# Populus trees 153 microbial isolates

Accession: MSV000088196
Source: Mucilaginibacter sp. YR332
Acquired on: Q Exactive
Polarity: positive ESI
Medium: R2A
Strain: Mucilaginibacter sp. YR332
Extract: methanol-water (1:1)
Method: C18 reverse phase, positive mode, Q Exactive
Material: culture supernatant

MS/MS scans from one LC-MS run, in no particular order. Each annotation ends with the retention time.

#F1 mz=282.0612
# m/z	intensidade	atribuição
108.081	0.02
120.081	0.13	C8H10N+
136.076	0.03
174.055	0.04
218.045	0.30	C11H8NO4+ loss of CH2O2 + H2O
222.077	0.16
223.080	0.03
236.056	0.02
236.176	0.03
239.103	0.02
246.040	1.00	C12H8NO5+ loss of 2 H2O
247.044	0.09
264.051	0.18	C12H10NO6+ loss of H2O
264.087	0.03
264.171	0.05
282.062	0.11	C12H12NO7+ (precursor)
Which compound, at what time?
C12H12NO7+; most likely C12H11NO7 as [M+H]+. No structure assigned. Retention time: 37 s.

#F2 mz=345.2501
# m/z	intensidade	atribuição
116.071	0.02
128.107	0.10	C7H14NO+
144.102	0.05	C7H14NO2+
161.129	0.02
168.102	0.03
183.113	0.02
185.129	0.27	C9H17N2O2+
201.124	0.07	C9H17N2O3+
227.140	1.00	C11H19N2O3+
228.143	0.08
229.156	0.02
328.082	0.02
345.250	0.33	C16H33N4O4+ (precursor)
What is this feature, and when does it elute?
C16H33N4O4+; most likely C16H32N4O4 as [M+H]+. No structure assigned. Retention time: 57 s.
Chance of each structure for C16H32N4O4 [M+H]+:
19% CC(=O)NCCCCCNC(=O)CCC(=O)N(O)CCCCCN (in silico)
81% other

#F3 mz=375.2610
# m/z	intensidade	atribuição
100.040	0.06	C4H6NO2+
102.092	0.05	C5H12NO+
137.108	0.02
154.087	0.07	C8H12NO2+
165.103	0.06	C9H13N2O+
175.145	0.34	C8H19N2O2+
201.124	1.00	C9H17N2O3+
202.127	0.06
257.150	0.12	C12H21N2O4+
375.261	0.11	C17H35N4O5+ (precursor)
What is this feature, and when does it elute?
C17H35N4O5+; most likely C17H34N4O5 as [M+H]+. No structure assigned. Retention time: 104 s.
Chance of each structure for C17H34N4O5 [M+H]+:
19% CCC(=O)N(O)CCCCCNC(=O)CCC(=O)N(O)CCCCCN (in silico)
81% other

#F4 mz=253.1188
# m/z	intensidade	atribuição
109.076	0.03	C6H9N2+
163.123	0.13	C10H15N2+ loss of C2H2O4
182.045	0.04	C8H8NO4+ loss of C4H9N
191.118	0.23	C11H15N2O+ loss of CH2O3
192.121	0.01
208.061	0.02
211.145	0.02
217.098	0.05	C12H13N2O2+ loss of 2 H2O
234.040	0.06
235.044	0.04
235.108	0.59	C12H15N2O3+ loss of H2O
236.056	0.07
236.112	0.04
253.119	1.00	C12H17N2O4+ (precursor)
Which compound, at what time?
C12H17N2O4+; most likely C12H16N2O4 as [M+H]+. No structure assigned. Retention time: 82 s.

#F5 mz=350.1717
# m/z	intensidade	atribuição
120.081	0.04	C8H10N+
133.032	0.05
150.059	0.02
157.076	0.03
207.077	0.02
221.096	0.26	C16H13O+
223.072	0.03
235.072	0.11	C11H11N2O4+
247.145	0.05	C14H19N2O2+
262.106	0.02
263.140	0.05	C14H19N2O3+ loss of C3H5NO2
286.155	0.03
287.091	0.02
291.135	0.19	C15H19N2O4+ loss of C2H5NO
304.166	0.04
314.151	0.13	C17H20N3O3+ loss of 2 H2O
332.161	1.00	C17H22N3O4+ loss of H2O
333.148	0.08
333.165	0.13
350.172	0.53	C17H24N3O5+ (precursor)
What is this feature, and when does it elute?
Composition C17H24N3O5+; not identified further. Retention time: 116 s.

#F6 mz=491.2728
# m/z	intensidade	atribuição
100.039	0.04	C4H6NO2+
102.092	0.16	C5H12NO+
145.134	0.03
154.087	0.06	C8H12NO2+
156.102	0.02
165.103	0.07	C9H13N2O+
183.113	0.03
184.097	0.03
191.139	0.48	C8H19N2O3+
192.143	0.03
201.124	0.87	C9H17N2O3+
202.108	0.02
202.127	0.05
227.140	0.02
245.150	0.05	C11H21N2O4+
255.135	0.03
273.145	0.09	C12H21N2O5+
283.129	0.30	C13H19N2O5+
284.133	0.02
301.140	1.00	C13H21N2O6+
302.144	0.08
345.251	0.03
391.256	0.78	C17H35N4O6+
392.259	0.12
407.162	0.02
491.273	0.08	C21H39N4O9+ (precursor)
What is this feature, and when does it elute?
C21H39N4O9+; most likely C21H38N4O9 as [M+H]+. No structure assigned. Class: Fatty Acyls. Retention time: 110 s.

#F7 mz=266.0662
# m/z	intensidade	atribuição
101.060	0.02
113.964	0.01
120.081	0.07	C8H10N+
121.084	0.02
127.095	0.01
176.071	0.02
178.050	0.01
186.055	0.01
190.050	0.01
196.061	0.03	C9H10NO4+ loss of C3H2O2
204.066	0.15	C11H10NO3+ loss of CH2O3
219.113	0.07
220.061	0.02
220.117	0.01
222.076	0.01
230.045	0.10	C12H8NO4+ loss of 2 H2O
248.056	0.58	C12H10NO5+ loss of H2O
248.104	0.02
249.059	0.04
266.066	1.00	C12H12NO6+ (precursor)
Which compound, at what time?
C12H12NO6+; most likely C12H11NO6 as [M+H]+. No structure assigned. Retention time: 95 s.

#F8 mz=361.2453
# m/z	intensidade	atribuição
102.092	0.08	C5H12NO+
119.118	0.04	C5H15N2O+
137.024	0.19	C7H5O3+
138.027	0.03
144.102	0.07	C7H14NO2+
154.087	0.03
159.028	0.04
161.129	0.03
165.103	0.06	C9H13N2O+
171.150	0.03
183.113	0.02
185.056	0.03
185.129	0.03
194.082	0.36	C10H12NO3+
195.085	0.09
201.124	0.61	C9H17N2O3+
202.127	0.03
203.114	0.02
215.139	0.08	C10H19N2O3+
231.062	0.03
243.135	1.00	C11H19N2O4+
244.138	0.08
247.129	0.03
282.182	0.05	C14H24N3O3+ loss of C2H9NO2
298.141	0.02
302.172	0.03
315.099	0.02
361.245	0.45	C16H33N4O5+ (precursor)
Which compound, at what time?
C16H33N4O5+; most likely C16H32N4O5 as [M+H]+. No structure assigned. Class: Fatty Acyls. Retention time: 81 s.
Chance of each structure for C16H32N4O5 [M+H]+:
50% CC(=O)N(O)CCCCCNC(=O)CCC(=O)N(O)CCCCCN
50% other

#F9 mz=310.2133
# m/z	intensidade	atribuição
116.071	0.01
128.107	0.01	C7H14NO+
137.046	0.02
165.103	0.01
168.102	0.02	C9H14NO2+
204.066	0.02
236.176	0.02	C13H22N3O+ loss of C3H6O2
264.208	0.03	C15H26N3O+ loss of CH2O2
265.155	0.01
265.211	0.01
266.187	0.03	C14H24N3O2+ loss of C2H4O
266.199	0.01
270.099	0.01
292.046	0.01
292.082	0.01
292.167	0.01
292.203	0.21	C16H26N3O2+ loss of H2O
293.150	0.01
293.206	0.02
310.213	1.00	C16H28N3O3+ (precursor)
Which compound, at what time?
Composition C16H28N3O3+; not identified further. Retention time: 108 s.

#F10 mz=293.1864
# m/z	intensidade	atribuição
107.049	0.03
128.107	0.04
159.077	0.11	C6H11N2O3+
188.144	0.04
230.140	0.03
247.181	1.00	C15H23N2O+ loss of CH2O2
248.185	0.09
249.085	0.10
276.087	0.04
293.187	0.39	C16H25N2O3+ (precursor)
Identity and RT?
C16H25N2O3+; most likely C16H24N2O3 as [M+H]+. No structure assigned. Retention time: 98 s.

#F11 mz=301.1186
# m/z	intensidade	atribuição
112.051	0.03
116.071	0.02
129.102	0.03
214.087	1.00	C13H12NO2+ loss of C3H5NO2
215.090	0.09
254.066	0.03
255.113	0.96	C15H15N2O2+ loss of CH2O2
256.097	0.08	C15H14NO3+ loss of CH3NO
256.117	0.09
266.082	0.05	C16H12NO3+ loss of H2O + NH3
283.108	0.04	C16H15N2O3+ loss of H2O
284.092	0.16	C16H14NO4+ loss of NH3
301.119	0.52	C16H17N2O4+ (precursor)
Identity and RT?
Composition C16H17N2O4+; not identified further. Retention time: 48 s.

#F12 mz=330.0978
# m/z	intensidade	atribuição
238.087	0.10	C15H12NO2+ loss of C2H4O4
248.071	0.03
266.082	0.17	C16H12NO3+ loss of CH2O2 + H2O
284.092	0.09	C16H14NO4+ loss of CH2O2
294.077	0.53	C17H12NO4+ loss of 2 H2O
295.080	0.06
312.087	1.00	C17H14NO5+ loss of H2O
313.091	0.11
330.098	0.02	C17H16NO6+ (precursor)
Identity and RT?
C17H16NO6+; most likely C17H15NO6 as [M+H]+. No structure assigned. Retention time: 44 s.
